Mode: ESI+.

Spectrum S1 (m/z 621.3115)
LARGE (33-100%)	57.071 [C4H9+], 223.052 [C11H12O3P+], 279.115 [C15H20O3P+], 509.187 [C25H35O7P2+], 621.312 [precursor]
MEDIUM (8-33%)	83.050 [C5H7O+], 147.117 [C11H15+], 159.081 [C11H11O+], 215.144 [C15H19O+], 241.062, 271.206, 297.126 [C15H22O4P+], 335.178 [C19H28O3P+], 397.061, 433.153, 453.123, 565.249
SMALL (0-8%)	141.070 [C11H9+], 147.021 [C5H8O3P+], 175.016 [C6H8O4P+], 243.175 [C17H23O+], 510.188
Call: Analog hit: Bis (2,4-di-tert-butylphenyl) pentaerythritol diphosphite | CC(C)(C)c1ccc(OP2OCC3(CO2)COP(Oc2ccc(C(C)(C)C)cc2C(C)(C)C)OC3)c(C(C)(C)C)c1 | [M+H]+ | delta +15.9949 | +O. (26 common, 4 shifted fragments) Ion C33H51O7P2+, neutral C33H50O7P2. The link is tentative. tR 3.9 min.

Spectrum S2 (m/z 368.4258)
LARGE (33-100%)	368.426 [precursor]
MEDIUM (8-33%)	60.082 [C3H10N+], 88.113 [C5H14N+]
SMALL (0-8%)	59.061, 66.078, 69.888
Call: Ion formula C25H54N+; adduct and structure open. Likely class: Organonitrogen compounds. tR 4.1 min.
Structure candidates, most likely first: docosyl(trimethyl)azanium, CCCCCCCCCCCCCCCCCCCCCC[N+](C)(C)C as [M]+ (9%); N-ethyl-N-propylicosan-2-amine, CCCCCCCCCCCCCCCCCCC(C)N(CC)CCC as [M+H]+ (6%); docosan-6-yl(trimethyl)azanium, CCCCCCCCCCCCCCCCC(CCCCC)[N+](C)(C)C as [M]+ (3%); none of these (82%)

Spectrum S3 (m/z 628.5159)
LARGE (33-100%)	71.086 [C5H11+], 89.061, 121.065 [C8H9O+], 133.086, 485.351 [C27H49O7+]
MEDIUM (8-33%)	57.071 [C4H9+], 85.102 [C6H13+], 149.097 [C10H13O+], 165.091 [C10H13O2+], 291.232, 359.208 [C18H31O7+], 486.356, 539.338, 562.114, 611.484
SMALL (0-8%)	166.192, 177.113, 202.151
Call: Ion C36H70NO7+, likely [M+NH4]+ of C36H66O7; structure open. tR 4.4 min.
Structure candidates for C36H66O7 [M+NH4]+, most likely first: CCCCCCCCCOCCOCCOCCOCCOCCOCCOc1ccc(CCCCCCCCC)cc1 (in silico) (9%); CCCCCCCCCCCCCCCCCCc1ccc(OCCOCCOCCOCCOCCOCCO)cc1 (7%); none of these (84%)

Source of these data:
Source: Homo sapiens
Preparation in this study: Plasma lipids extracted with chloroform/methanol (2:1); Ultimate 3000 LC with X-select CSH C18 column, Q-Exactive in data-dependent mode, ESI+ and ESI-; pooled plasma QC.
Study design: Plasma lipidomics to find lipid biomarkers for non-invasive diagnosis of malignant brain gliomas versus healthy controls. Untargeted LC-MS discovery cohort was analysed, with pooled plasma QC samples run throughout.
Material: plasma
Extract: chloroform/methanol (2:1)
Method: positive mode (ESI+)
Study: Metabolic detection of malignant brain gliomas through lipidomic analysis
